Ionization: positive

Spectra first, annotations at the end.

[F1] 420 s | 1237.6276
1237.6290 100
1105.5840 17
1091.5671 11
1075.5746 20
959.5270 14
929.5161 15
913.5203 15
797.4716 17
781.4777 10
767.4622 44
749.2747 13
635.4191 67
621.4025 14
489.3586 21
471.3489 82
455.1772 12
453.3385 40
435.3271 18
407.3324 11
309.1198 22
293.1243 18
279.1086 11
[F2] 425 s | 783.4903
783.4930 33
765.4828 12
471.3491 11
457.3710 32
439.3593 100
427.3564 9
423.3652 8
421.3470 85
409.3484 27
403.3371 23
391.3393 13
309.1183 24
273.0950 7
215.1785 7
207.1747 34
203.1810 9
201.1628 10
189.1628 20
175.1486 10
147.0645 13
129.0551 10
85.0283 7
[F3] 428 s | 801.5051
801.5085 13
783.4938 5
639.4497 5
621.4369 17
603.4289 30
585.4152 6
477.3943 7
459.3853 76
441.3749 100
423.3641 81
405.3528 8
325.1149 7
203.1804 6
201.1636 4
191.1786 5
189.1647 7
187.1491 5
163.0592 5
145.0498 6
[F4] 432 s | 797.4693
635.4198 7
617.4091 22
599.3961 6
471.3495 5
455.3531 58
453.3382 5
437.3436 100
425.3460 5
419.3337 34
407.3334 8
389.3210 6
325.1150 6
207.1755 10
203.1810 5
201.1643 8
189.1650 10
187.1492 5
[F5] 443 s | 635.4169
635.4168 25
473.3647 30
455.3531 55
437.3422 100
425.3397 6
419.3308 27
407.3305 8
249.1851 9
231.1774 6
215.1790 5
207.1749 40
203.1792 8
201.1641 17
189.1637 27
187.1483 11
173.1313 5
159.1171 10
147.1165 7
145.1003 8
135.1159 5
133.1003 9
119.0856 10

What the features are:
F1 (1237.6276): Likely formula C59H96O27 ([M+H]+, ion C59H97O27+). Class: Prenol lipids.
Assigned peaks: 279.1086 = C11H19O8+; 293.1243 = C12H21O8+; 309.1198 = C12H21O9+; 407.3324 = C29H43O+; 435.3271 = C30H43O2+; 453.3385 = C30H45O3+; 455.1772 = C18H31O13+; 471.3489 = C30H47O4+; 489.3586 = C30H49O5+; 749.2747 = C29H49O22+; 1091.5671 = C53H87O23+ loss of C6H10O4; 1105.5840 = C54H89O23+ loss of C5H8O4; 1237.6290 = C59H97O27+ (precursor)
F2 (783.4903): Likely formula C42H70O13 ([M+H]+, ion C42H71O13+). Class: Prenol lipids.
Assigned peaks: 85.0283 = C4H5O2+; 129.0551 = C6H9O3+; 147.0645 = C6H11O4+; 175.1486 = C13H19+; 207.1747 = C14H23O+; 309.1183 = C12H21O9+; 403.3371 = C30H43+; 409.3484 = C29H45O+; 421.3470 = C30H45O+; 423.3652 = C30H47O+; 427.3564 = C29H47O2+; 439.3593 = C30H47O2+; 471.3491 = C30H47O4+; 765.4828 = C42H69O12+ loss of H2O; 783.4930 = C42H71O13+ (precursor)
Candidates for C42H70O13 [M+H]+, with the chance of each: 6% CC1OC(OC2CCC3(C)C(CCC4(C)C3CC=C3C5CC(C)(C)CC(O)C5(C)C(O)CC34C)C2(C)CO)C(OC2OC(CO)C(O)C(O)C2O)C(O)C1O; 5% CC1OC(OC2CCC3(C)C(CCC4(C)C3CC=C3C5CC(C)(C)CCC5(CO)C(O)CC34C)C2(C)CO)C(O)C(OC2OC(CO)C(O)C(O)C2O)C1O; 4% CC1OC(OC2CCC3(C)C(CCC4(C)C3C=CC3(O)C5CC(C)(C)CCC5(C)C(O)CC34C)C2(C)CO)C(O)C(OC2OC(CO)C(O)C(O)C2O)C1O; 4% CC1OC(OC2C(OC3CCC4(C)C(CCC5(C)C4CC=C4C6CC(C)(C)CC(O)C6(CO)C(O)CC45C)C3(C)C)OC(CO)C(O)C2O)C(O)C(O)C1O; 81% other
F3 (801.5051): Composition C42H73O14+; not identified further. Class: Steroids and steroid derivatives.
Assigned peaks: 145.0498 = C6H9O4+; 187.1491 = C14H19+; 189.1647 = C14H21+; 201.1636 = C15H21+; 203.1804 = C15H23+; 325.1149 = C12H21O10+; 405.3528 = C30H45+; 423.3641 = C30H47O+; 441.3749 = C30H49O2+; 459.3853 = C30H51O3+; 477.3943 = C30H53O4+; 603.4289 = C36H59O7+ loss of C6H14O7; 621.4369 = C36H61O8+ loss of C6H12O6; 639.4497 = C36H63O9+ loss of C6H10O5; 783.4938 = C42H71O13+ loss of H2O; 801.5085 = C42H73O14+ (precursor)
F4 (797.4693): Likely formula C42H68O14 ([M+H]+, ion C42H69O14+). Class: Prenol lipids.
Assigned peaks: 187.1492 = C14H19+; 189.1650 = C14H21+; 201.1643 = C15H21+; 207.1755 = C14H23O+; 325.1150 = C12H21O10+; 389.3210 = C29H41+; 407.3334 = C29H43O+; 419.3337 = C30H43O+; 437.3436 = C30H45O2+; 453.3382 = C30H45O3+; 455.3531 = C30H47O3+; 471.3495 = C30H47O4+; 599.3961 = C36H55O7+ loss of C6H14O7; 635.4198 = C36H59O9+ loss of C6H10O5
Candidates for C42H68O14 [M+H]+, with the chance of each: 7% CC1(C)CCC23COC4(C=CC5C6(C)CCC(OC7OC(CO)C(O)C(O)C7O)C(C)(CO)C6CCC5(C)C4(C)CC2OC2OC(CO)C(O)C(O)C2O)C3C1 (in silico); 6% CC1(C)CCC23COC4(C=CC5C6(C)CCC(OC7OC(COC8OC(CO)C(O)C(O)C8O)C(O)C(O)C7O)C(C)(CO)C6CCC5(C)C4(C)CC2O)C3C1; 87% other
F5 (635.4169): Composition C36H59O9+; not identified further. Class: Prenol lipids.
Assigned peaks: 119.0856 = C9H11+; 147.1165 = C11H15+; 159.1171 = C12H15+; 187.1483 = C14H19+; 189.1637 = C14H21+; 201.1641 = C15H21+; 203.1792 = C15H23+; 207.1749 = C14H23O+; 215.1790 = C16H23+; 249.1851 = C16H25O2+; 407.3305 = C29H43O+; 437.3422 = C30H45O2+ loss of C6H14O7; 455.3531 = C30H47O3+ loss of C6H12O6; 473.3647 = C30H49O4+ loss of C6H10O5; 635.4168 = C36H59O9+ (precursor)
